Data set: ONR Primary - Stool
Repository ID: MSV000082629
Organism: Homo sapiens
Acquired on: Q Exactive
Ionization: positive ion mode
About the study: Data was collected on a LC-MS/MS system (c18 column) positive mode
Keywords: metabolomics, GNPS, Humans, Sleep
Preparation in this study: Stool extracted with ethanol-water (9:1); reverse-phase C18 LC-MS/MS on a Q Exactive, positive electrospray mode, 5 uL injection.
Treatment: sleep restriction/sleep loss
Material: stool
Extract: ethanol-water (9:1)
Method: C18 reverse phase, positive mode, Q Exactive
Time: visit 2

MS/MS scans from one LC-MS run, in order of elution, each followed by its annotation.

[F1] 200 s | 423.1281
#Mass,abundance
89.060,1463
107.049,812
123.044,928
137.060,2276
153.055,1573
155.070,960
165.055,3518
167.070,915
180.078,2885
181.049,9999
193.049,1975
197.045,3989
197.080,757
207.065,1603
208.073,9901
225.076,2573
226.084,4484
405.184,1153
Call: Ion C20H23O10+, likely [M+H]+ of C20H22O10; structure open. Confidence 0.98.
Fragment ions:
  89.060 = C4H9O2+
  107.049 = C7H7O+
  123.044 = C7H7O2+
  137.060 = C8H9O2+
  153.055 = C8H9O3+
  155.070 = C8H11O3+
  165.055 = C9H9O3+
  167.070 = C9H11O3+
  180.078 = C10H12O3+•
  181.049 = C9H9O4+
  193.049 = C10H9O4+
  197.045 = C9H9O5+
  197.080 = C10H13O4+
  207.065 = C11H11O4+
  208.073 = C11H12O4+•
  225.076 = C11H13O5+
  226.084 = C11H14O5+•
Ranked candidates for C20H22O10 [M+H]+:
  COc1cc(C(=O)C(CO)Oc2c(OC)cc(C(=O)O)cc2OC)cc(OC)c1O 0.47
  something else 0.53

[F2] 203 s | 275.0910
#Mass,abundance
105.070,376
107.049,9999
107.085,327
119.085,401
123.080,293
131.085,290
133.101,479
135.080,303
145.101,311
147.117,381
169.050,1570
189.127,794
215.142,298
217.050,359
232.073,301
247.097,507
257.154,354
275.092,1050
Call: Ion C15H15O5+, likely [M+H]+ of C15H14O5; structure open. Confidence 0.93.
Fragment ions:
  107.049 = C7H7O+
  119.085 = C9H11+
  169.050 = C8H9O4+
  247.097 = C14H15O4+ (loss of CO)
  275.092 = C15H15O5+ precursor
Ranked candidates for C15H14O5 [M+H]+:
  phloretin, O=C(CCc1ccc(O)cc1)c1c(O)cc(O)cc1O 0.30
  something else 0.70

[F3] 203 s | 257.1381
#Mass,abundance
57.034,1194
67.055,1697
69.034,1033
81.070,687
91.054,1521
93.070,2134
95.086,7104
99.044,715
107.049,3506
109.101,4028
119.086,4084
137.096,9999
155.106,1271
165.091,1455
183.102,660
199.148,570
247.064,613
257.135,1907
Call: Composition C13H21O5+; not identified further. Confidence 0.90.
Fragment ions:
  57.034 = C3H5O+
  67.055 = C5H7+
  69.034 = C4H5O+
  81.070 = C6H9+
  91.054 = C7H7+
  93.070 = C7H9+
  95.086 = C7H11+
  99.044 = C5H7O2+
  107.049 = C7H7O+
  109.101 = C8H13+
  119.086 = C9H11+
  137.096 = C9H13O+
  155.106 = C9H15O2+
  165.091 = C10H13O2+ (loss of C3H8O3)
  183.102 = C10H15O3+ (loss of C3H6O2)

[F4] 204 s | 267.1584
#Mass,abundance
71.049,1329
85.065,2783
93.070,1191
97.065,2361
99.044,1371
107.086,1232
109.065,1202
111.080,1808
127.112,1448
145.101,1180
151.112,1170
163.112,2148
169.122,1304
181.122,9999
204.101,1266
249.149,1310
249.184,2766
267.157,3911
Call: Composition C15H23O4+; not identified further. Confidence 1.00.
Fragment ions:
  71.049 = C4H7O+
  85.065 = C5H9O+
  93.070 = C7H9+
  97.065 = C6H9O+
  99.044 = C5H7O2+
  107.086 = C8H11+
  109.065 = C7H9O+
  111.080 = C7H11O+
  127.112 = C8H15O+
  145.101 = C11H13+
  151.112 = C10H15O+
  163.112 = C11H15O+
  169.122 = C10H17O2+ (loss of C5H6O2)
  181.122 = C11H17O2+ (loss of C4H6O2)
  249.149 = C15H21O3+ (loss of H2O)
  267.157 = C15H23O4+ precursor
Ranked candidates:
  CC1=COC2OC3(C)CCC4C(C)CCC1C24OO3 as [M+H]+ 0.14
  Dihydroartemisinin, CC1CCC2C(C)C(O)OC3OC4(C)CCC1C32OO4 as [M+H-H2O]+ 0.08
  Deoxyartemisinin, CC1CCC2C(C)C(=O)OC3OC4(C)CCC1C32O4 as [M+H]+ 0.05
  something else 0.73

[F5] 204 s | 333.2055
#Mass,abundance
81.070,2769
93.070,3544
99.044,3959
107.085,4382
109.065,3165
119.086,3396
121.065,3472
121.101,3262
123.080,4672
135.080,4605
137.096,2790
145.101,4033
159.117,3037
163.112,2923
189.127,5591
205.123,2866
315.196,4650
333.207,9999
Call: Composition C20H29O4+; not identified further. Confidence 1.00.
Fragment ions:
  81.070 = C6H9+
  93.070 = C7H9+
  99.044 = C5H7O2+
  107.085 = C8H11+
  109.065 = C7H9O+
  119.086 = C9H11+
  121.065 = C8H9O+
  137.096 = C9H13O+
  145.101 = C11H13+
  159.117 = C12H15+
  163.112 = C11H15O+
  189.127 = C13H17O+
  205.123 = C13H17O2+
  315.196 = C20H27O3+ (loss of H2O)
  333.207 = C20H29O4+ precursor

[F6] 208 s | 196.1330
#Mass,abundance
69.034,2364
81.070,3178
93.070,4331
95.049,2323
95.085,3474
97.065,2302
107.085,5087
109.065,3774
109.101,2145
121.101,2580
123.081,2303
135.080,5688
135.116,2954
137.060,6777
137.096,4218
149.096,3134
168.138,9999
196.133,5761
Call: Composition C11H18NO2+; not identified further. Confidence 0.99.
Fragment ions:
  69.034 = C4H5O+
  81.070 = C6H9+
  93.070 = C7H9+
  95.049 = C6H7O+
  95.085 = C7H11+
  97.065 = C6H9O+ (loss of C5H9NO)
  107.085 = C8H11+ (loss of C3H7NO2)
  109.065 = C7H9O+ (loss of C4H9NO)
  109.101 = C8H13+ (loss of C3H5NO2)
  135.116 = C10H15+ (loss of CH3NO2)
  137.060 = C8H9O2+ (loss of C3H9N)
  137.096 = C9H13O+ (loss of C2H5NO)
  149.096 = C10H13O+ (loss of CH5NO)
  168.138 = C10H18NO+ (loss of CO)
  196.133 = C11H18NO2+ precursor

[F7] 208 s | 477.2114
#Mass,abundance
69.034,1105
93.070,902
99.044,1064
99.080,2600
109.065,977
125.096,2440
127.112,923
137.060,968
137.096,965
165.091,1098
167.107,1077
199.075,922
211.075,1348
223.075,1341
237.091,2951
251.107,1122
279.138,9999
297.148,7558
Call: Ion C25H33O9+, likely [M+H]+ of C25H32O9; structure open. Confidence 0.95.
Fragment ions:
  69.034 = C4H5O+
  93.070 = C7H9+
  99.044 = C5H7O2+
  99.080 = C6H11O+
  109.065 = C7H9O+
  127.112 = C8H15O+
  137.060 = C8H9O2+
  137.096 = C9H13O+
  165.091 = C10H13O2+
  167.107 = C10H15O2+
  199.075 = C13H11O2+
  211.075 = C14H11O2+
  223.075 = C15H11O2+
  237.091 = C16H13O2+
  251.107 = C17H15O2+
  279.138 = C19H19O2+
  297.148 = C19H21O3+

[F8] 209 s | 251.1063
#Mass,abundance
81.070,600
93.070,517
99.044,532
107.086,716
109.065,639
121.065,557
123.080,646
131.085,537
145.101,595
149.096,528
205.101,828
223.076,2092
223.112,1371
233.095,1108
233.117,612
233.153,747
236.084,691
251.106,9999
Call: Composition C17H15O2+; not identified further. Confidence 1.00.
Fragment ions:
  81.070 = C6H9+
  93.070 = C7H9+
  99.044 = C5H7O2+
  109.065 = C7H9O+
  121.065 = C8H9O+
  131.085 = C10H11+
  205.101 = C16H13+ (loss of CH2O2)
  223.076 = C15H11O2+ (loss of C2H4)
  223.112 = C16H15O+ (loss of CO)
  233.095 = C17H13O+ (loss of H2O)
  236.084 = C16H12O2+•
  251.106 = C17H15O2+ precursor

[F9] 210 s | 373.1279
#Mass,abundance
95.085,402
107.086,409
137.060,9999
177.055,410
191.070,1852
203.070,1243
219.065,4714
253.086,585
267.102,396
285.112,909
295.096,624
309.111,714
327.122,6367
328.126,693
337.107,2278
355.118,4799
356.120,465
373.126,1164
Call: Composition C20H21O7+; not identified further. Confidence 1.00.
Fragment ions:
  95.085 = C7H11+
  107.086 = C8H11+
  137.060 = C8H9O2+
  177.055 = C10H9O3+
  191.070 = C11H11O3+
  203.070 = C12H11O3+
  219.065 = C12H11O4+
  253.086 = C16H13O3+
  285.112 = C17H17O4+ (loss of C3H4O3)
  295.096 = C18H15O4+ (loss of C2H6O3)
  327.122 = C19H19O5+ (loss of CH2O2)
  337.107 = C20H17O5+ (loss of 2 H2O)
  355.118 = C20H19O6+ (loss of H2O)
  373.126 = C20H21O7+ precursor

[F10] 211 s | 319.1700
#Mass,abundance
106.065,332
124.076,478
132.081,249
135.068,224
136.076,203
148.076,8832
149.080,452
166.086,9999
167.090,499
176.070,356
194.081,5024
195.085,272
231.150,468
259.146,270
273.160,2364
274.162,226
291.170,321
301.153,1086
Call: Unassigned.

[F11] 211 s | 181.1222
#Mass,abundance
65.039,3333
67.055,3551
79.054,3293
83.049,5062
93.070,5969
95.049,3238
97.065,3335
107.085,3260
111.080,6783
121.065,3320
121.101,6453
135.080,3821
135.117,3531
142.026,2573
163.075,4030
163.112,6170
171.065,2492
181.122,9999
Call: Composition C11H17O2+; not identified further. Confidence 1.00.
Fragment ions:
  65.039 = C5H5+
  67.055 = C5H7+
  79.054 = C6H7+
  83.049 = C5H7O+ (loss of C6H10O)
  93.070 = C7H9+ (loss of C4H8O2)
  95.049 = C6H7O+ (loss of C5H10O)
  97.065 = C6H9O+ (loss of C5H8O)
  107.085 = C8H11+ (loss of C3H6O2)
  111.080 = C7H11O+ (loss of C4H6O)
  121.065 = C8H9O+ (loss of C3H8O)
  135.117 = C10H15+ (loss of CH2O2)
  163.112 = C11H15O+ (loss of H2O)
  181.122 = C11H17O2+ precursor

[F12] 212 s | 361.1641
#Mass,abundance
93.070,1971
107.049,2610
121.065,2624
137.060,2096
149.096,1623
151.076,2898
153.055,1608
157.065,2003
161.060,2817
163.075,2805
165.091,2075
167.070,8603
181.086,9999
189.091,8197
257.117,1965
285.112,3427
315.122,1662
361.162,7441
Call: Unknown.

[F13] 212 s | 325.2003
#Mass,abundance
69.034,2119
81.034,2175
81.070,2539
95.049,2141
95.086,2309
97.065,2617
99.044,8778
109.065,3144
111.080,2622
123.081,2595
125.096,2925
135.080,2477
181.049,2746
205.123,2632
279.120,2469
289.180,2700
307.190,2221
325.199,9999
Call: Composition C18H29O5+; not identified further. Confidence 1.00.
Fragment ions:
  69.034 = C4H5O+
  81.034 = C5H5O+
  81.070 = C6H9+
  95.049 = C6H7O+
  95.086 = C7H11+
  97.065 = C6H9O+
  99.044 = C5H7O2+
  109.065 = C7H9O+
  111.080 = C7H11O+
  181.049 = C9H9O4+
  205.123 = C13H17O2+
  289.180 = C18H25O3+ (loss of 2 H2O)
  307.190 = C18H27O4+ (loss of H2O)
  325.199 = C18H29O5+ precursor

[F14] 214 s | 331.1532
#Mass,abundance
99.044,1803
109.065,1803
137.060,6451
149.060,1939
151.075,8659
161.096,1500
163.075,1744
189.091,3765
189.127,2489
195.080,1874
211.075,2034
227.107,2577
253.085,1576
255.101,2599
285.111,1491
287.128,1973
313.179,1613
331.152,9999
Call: Composition C19H23O5+; not identified further. Confidence 1.00.
Fragment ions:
  99.044 = C5H7O2+
  109.065 = C7H9O+
  137.060 = C8H9O2+
  149.060 = C9H9O2+
  151.075 = C9H11O2+
  161.096 = C11H13O+
  163.075 = C10H11O2+
  189.091 = C12H13O2+
  189.127 = C13H17O+
  195.080 = C14H11O+
  211.075 = C14H11O2+
  227.107 = C15H15O2+
  253.085 = C16H13O3+ (loss of C3H10O2)
  255.101 = C16H15O3+ (loss of C3H8O2)
  287.128 = C17H19O4+ (loss of C2H4O)
  331.152 = C19H23O5+ precursor

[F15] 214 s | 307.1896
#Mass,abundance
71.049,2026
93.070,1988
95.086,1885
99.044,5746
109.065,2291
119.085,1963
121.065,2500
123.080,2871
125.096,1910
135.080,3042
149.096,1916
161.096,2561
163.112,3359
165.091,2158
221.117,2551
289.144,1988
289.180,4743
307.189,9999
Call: Composition C18H27O4+; not identified further. Confidence 0.97.
Fragment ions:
  71.049 = C4H7O+
  93.070 = C7H9+
  95.086 = C7H11+
  99.044 = C5H7O2+
  109.065 = C7H9O+
  119.085 = C9H11+
  121.065 = C8H9O+
  149.096 = C10H13O+
  161.096 = C11H13O+
  163.112 = C11H15O+
  165.091 = C10H13O2+
  221.117 = C13H17O3+ (loss of C5H10O)
  289.180 = C18H25O3+ (loss of H2O)
  307.189 = C18H27O4+ precursor

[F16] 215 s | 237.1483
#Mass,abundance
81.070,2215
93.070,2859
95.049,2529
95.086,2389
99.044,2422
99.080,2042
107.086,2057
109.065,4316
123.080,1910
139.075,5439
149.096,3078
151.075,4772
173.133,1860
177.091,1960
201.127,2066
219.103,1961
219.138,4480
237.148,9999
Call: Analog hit: 1,7,7-Trimethyl-1,2,3,3a,5a,6,7,8-Octahydrocyclopenta[c]pentalene-4-Carboxylic Acid | CC1CCC2C(C(=O)O)=CC3CC(C)(C)CC132 | [M+H]+ | delta +1.9793 | +O -CH2. So [M+H]+ of C14H20O3. Treat the relationship as a lead only.
Fragment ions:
  81.070 = C6H9+
  93.070 = C7H9+
  95.049 = C6H7O+
  95.086 = C7H11+
  99.044 = C5H7O2+
  107.086 = C8H11+
  109.065 = C7H9O+
  139.075 = C8H11O2+ (loss of C6H10O)
  149.096 = C10H13O+ (loss of C4H8O2)
  151.075 = C9H11O2+ (loss of C5H10O)
  177.091 = C11H13O2+ (loss of C3H8O)
  201.127 = C14H17O+ (loss of 2 H2O)
  219.138 = C14H19O2+ (loss of H2O)
  237.148 = C14H21O3+ precursor

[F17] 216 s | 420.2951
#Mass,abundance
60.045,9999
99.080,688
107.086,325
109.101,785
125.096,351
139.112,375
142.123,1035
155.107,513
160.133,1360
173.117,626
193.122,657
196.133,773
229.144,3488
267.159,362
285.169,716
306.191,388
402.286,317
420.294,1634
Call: C21H42NO7+ fits the precursor and fragments; [M+H]+ of C21H41NO7. Structure not assigned.
Fragment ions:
  60.045 = C2H6NO+
  99.080 = C6H11O+
  109.101 = C8H13+
  142.123 = C8H16NO+
  155.107 = C9H15O2+
  160.133 = C8H18NO2+
  173.117 = C9H17O3+
  193.122 = C12H17O2+
  196.133 = C11H18NO2+
  229.144 = C12H21O4+
  420.294 = C21H42NO7+ precursor

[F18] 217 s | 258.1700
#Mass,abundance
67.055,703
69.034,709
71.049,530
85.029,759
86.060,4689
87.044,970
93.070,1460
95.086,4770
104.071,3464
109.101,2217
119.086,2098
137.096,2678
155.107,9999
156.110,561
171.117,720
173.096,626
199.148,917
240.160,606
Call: Ion C13H24NO4+, likely [M+H]+ of C13H23NO4; structure open. Confidence 0.87.
Fragment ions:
  67.055 = C5H7+
  69.034 = C4H5O+
  71.049 = C4H7O+
  85.029 = C4H5O2+
  86.060 = C4H8NO+
  87.044 = C4H7O2+
  93.070 = C7H9+
  95.086 = C7H11+
  104.071 = C4H10NO2+
  109.101 = C8H13+
  119.086 = C9H11+
  137.096 = C9H13O+
  155.107 = C9H15O2+
  173.096 = C12H13O+ (loss of CH11NO3)
  240.160 = C13H22NO3+ (loss of H2O)

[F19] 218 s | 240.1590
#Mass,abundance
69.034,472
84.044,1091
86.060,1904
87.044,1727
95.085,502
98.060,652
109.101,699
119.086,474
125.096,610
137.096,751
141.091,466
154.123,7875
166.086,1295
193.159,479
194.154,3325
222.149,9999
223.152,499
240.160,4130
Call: Ion C13H22NO3+, likely [M+H]+ of C13H21NO3; structure open. Confidence 0.81.
Fragment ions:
  69.034 = C4H5O+
  84.044 = C4H6NO+
  86.060 = C4H8NO+
  87.044 = C4H7O2+
  95.085 = C7H11+
  98.060 = C5H8NO+
  109.101 = C8H13+
  119.086 = C9H11+
  137.096 = C9H13O+
  141.091 = C8H13O2+ (loss of C5H9NO)
  154.123 = C9H16NO+ (loss of C4H6O2)
  166.086 = C9H12NO2+ (loss of C4H10O)
  194.154 = C12H20NO+ (loss of CH2O2)
  222.149 = C13H20NO2+ (loss of H2O)
  240.160 = C13H22NO3+ precursor

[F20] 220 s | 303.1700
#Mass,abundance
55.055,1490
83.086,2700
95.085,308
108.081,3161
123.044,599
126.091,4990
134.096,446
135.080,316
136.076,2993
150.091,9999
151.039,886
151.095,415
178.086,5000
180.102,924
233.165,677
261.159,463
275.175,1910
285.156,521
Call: Composition C17H23N2O3+; not identified further. Confidence 0.99.
Fragment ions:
  55.055 = C4H7+
  83.086 = C6H11+
  108.081 = C7H10N+
  123.044 = C7H7O2+
  126.091 = C7H12NO+
  134.096 = C9H12N+
  136.076 = C8H10NO+
  150.091 = C9H12NO+
  151.039 = C8H7O3+
  178.086 = C10H12NO2+
  180.102 = C10H14NO2+
  233.165 = C14H21N2O+ (loss of C3H2O2)
  275.175 = C16H23N2O2+ (loss of CO)

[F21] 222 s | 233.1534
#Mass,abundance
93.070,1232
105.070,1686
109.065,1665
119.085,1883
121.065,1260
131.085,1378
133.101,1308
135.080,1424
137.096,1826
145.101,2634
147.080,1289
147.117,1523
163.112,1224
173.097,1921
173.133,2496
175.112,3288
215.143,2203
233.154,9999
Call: Composition C15H21O2+; not identified further. Confidence 1.00.
Fragment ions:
  93.070 = C7H9+
  105.070 = C8H9+
  109.065 = C7H9O+
  119.085 = C9H11+
  121.065 = C8H9O+
  131.085 = C10H11+
  133.101 = C10H13+
  137.096 = C9H13O+ (loss of C6H8O)
  145.101 = C11H13+ (loss of C4H8O2)
  147.080 = C10H11O+ (loss of C5H10O)
  147.117 = C11H15+ (loss of C4H6O2)
  163.112 = C11H15O+ (loss of C4H6O)
  173.097 = C12H13O+ (loss of C3H8O)
  173.133 = C13H17+ (loss of C2H4O2)
  175.112 = C12H15O+ (loss of C3H6O)
  215.143 = C15H19O+ (loss of H2O)
  233.154 = C15H21O2+ precursor

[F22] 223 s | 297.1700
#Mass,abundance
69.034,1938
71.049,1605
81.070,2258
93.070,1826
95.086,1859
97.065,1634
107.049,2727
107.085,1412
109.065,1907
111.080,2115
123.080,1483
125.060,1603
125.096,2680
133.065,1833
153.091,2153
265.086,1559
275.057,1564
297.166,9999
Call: Unassigned.

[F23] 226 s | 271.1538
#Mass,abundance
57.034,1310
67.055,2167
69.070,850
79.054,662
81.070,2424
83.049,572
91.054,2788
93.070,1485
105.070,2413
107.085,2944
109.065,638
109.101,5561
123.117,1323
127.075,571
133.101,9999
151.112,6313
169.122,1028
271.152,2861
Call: Composition C14H23O5+; not identified further. Confidence 0.99.
Fragment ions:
  57.034 = C3H5O+
  67.055 = C5H7+
  69.070 = C5H9+
  79.054 = C6H7+
  81.070 = C6H9+
  83.049 = C5H7O+
  91.054 = C7H7+
  93.070 = C7H9+
  105.070 = C8H9+
  107.085 = C8H11+
  109.065 = C7H9O+
  109.101 = C8H13+
  123.117 = C9H15+
  127.075 = C7H11O2+
  133.101 = C10H13+
  151.112 = C10H15O+
  169.122 = C10H17O2+
  271.152 = C14H23O5+ precursor

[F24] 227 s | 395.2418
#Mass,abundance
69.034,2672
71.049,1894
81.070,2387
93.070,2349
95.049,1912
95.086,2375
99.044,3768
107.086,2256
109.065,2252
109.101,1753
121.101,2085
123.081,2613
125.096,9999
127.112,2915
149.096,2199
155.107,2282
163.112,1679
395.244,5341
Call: Ion formula probably C22H35O6+. Confidence 0.67.
Fragment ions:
  69.034 = C4H5O+
  71.049 = C4H7O+
  81.070 = C6H9+
  93.070 = C7H9+
  95.049 = C6H7O+
  95.086 = C7H11+
  99.044 = C5H7O2+
  107.086 = C8H11+
  109.065 = C7H9O+
  109.101 = C8H13+
  127.112 = C8H15O+
  149.096 = C10H13O+
  155.107 = C9H15O2+
  163.112 = C11H15O+
  395.244 = C22H35O6+ precursor

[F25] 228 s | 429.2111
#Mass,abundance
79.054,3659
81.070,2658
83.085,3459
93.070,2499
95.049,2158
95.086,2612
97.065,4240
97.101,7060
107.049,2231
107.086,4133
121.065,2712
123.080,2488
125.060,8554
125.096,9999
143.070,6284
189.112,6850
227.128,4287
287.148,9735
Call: Formula only (level 4): C21H32O9, [M+H]+.
Fragment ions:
  79.054 = C6H7+
  81.070 = C6H9+
  83.085 = C6H11+
  93.070 = C7H9+
  95.049 = C6H7O+
  95.086 = C7H11+
  97.065 = C6H9O+
  97.101 = C7H13+
  107.049 = C7H7O+
  107.086 = C8H11+
  121.065 = C8H9O+
  125.060 = C7H9O2+
  143.070 = C7H11O3+
  189.112 = C9H17O4+
  227.128 = C12H19O4+
  287.148 = C14H23O6+

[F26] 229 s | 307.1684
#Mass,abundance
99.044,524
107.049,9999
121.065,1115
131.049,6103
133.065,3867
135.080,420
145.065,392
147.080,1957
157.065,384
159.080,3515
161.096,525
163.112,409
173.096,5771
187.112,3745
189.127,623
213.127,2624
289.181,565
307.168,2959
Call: Composition C21H23O2+; not identified further. Confidence 0.98.
Fragment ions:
  99.044 = C5H7O2+
  107.049 = C7H7O+
  121.065 = C8H9O+
  131.049 = C9H7O+
  133.065 = C9H9O+
  147.080 = C10H11O+
  159.080 = C11H11O+
  161.096 = C11H13O+
  163.112 = C11H15O+
  173.096 = C12H13O+
  187.112 = C13H15O+
  189.127 = C13H17O+
  213.127 = C15H17O+ (loss of C6H6O)
  307.168 = C21H23O2+ precursor

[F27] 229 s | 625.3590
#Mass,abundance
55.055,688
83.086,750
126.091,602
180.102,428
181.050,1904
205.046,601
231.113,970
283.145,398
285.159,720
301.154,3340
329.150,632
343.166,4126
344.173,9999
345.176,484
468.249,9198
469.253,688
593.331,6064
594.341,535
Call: Ion C34H49N4O7+, likely [M+H]+ of C34H48N4O7; structure open. Class: Tetrapyrroles and derivatives. Confidence 0.97.
Fragment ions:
  55.055 = C4H7+
  83.086 = C6H11+
  126.091 = C7H12NO+
  180.102 = C10H14NO2+
  181.050 = C9H9O4+
  205.046 = C6H9N2O6+
  231.113 = C13H15N2O2+
  301.154 = C17H21N2O3+
  329.150 = C18H21N2O4+
  343.166 = C19H23N2O4+
  344.173 = C19H24N2O4+•
  468.249 = C26H34N3O5+

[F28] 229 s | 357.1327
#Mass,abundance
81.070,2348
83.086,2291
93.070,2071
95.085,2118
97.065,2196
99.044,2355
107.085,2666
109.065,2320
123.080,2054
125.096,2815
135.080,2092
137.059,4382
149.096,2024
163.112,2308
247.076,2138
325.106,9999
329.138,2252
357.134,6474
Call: Ion formula probably C20H21O6+. Confidence 0.83.
Fragment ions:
  81.070 = C6H9+
  83.086 = C6H11+
  93.070 = C7H9+
  95.085 = C7H11+
  97.065 = C6H9O+
  99.044 = C5H7O2+
  107.085 = C8H11+
  109.065 = C7H9O+
  137.059 = C8H9O2+
  149.096 = C10H13O+
  163.112 = C11H15O+
  247.076 = C17H11O2+
  325.106 = C19H17O5+ (loss of CH4O)
  329.138 = C19H21O5+ (loss of CO)
  357.134 = C20H21O6+ precursor

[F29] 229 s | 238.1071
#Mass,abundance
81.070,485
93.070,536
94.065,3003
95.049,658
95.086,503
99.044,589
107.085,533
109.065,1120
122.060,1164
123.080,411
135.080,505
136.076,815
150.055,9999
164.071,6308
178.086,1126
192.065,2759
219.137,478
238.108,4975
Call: Composition C12H16NO4+; not identified further. Confidence 1.00.
Fragment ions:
  81.070 = C6H9+
  93.070 = C7H9+
  94.065 = C6H8N+
  95.049 = C6H7O+
  95.086 = C7H11+
  99.044 = C5H7O2+
  107.085 = C8H11+
  109.065 = C7H9O+
  122.060 = C7H8NO+
  136.076 = C8H10NO+
  150.055 = C8H8NO2+ (loss of C4H8O2)
  164.071 = C9H10NO2+ (loss of C3H6O2)
  178.086 = C10H12NO2+ (loss of C2H4O2)
  192.065 = C10H10NO3+ (loss of C2H6O)
  238.108 = C12H16NO4+ precursor
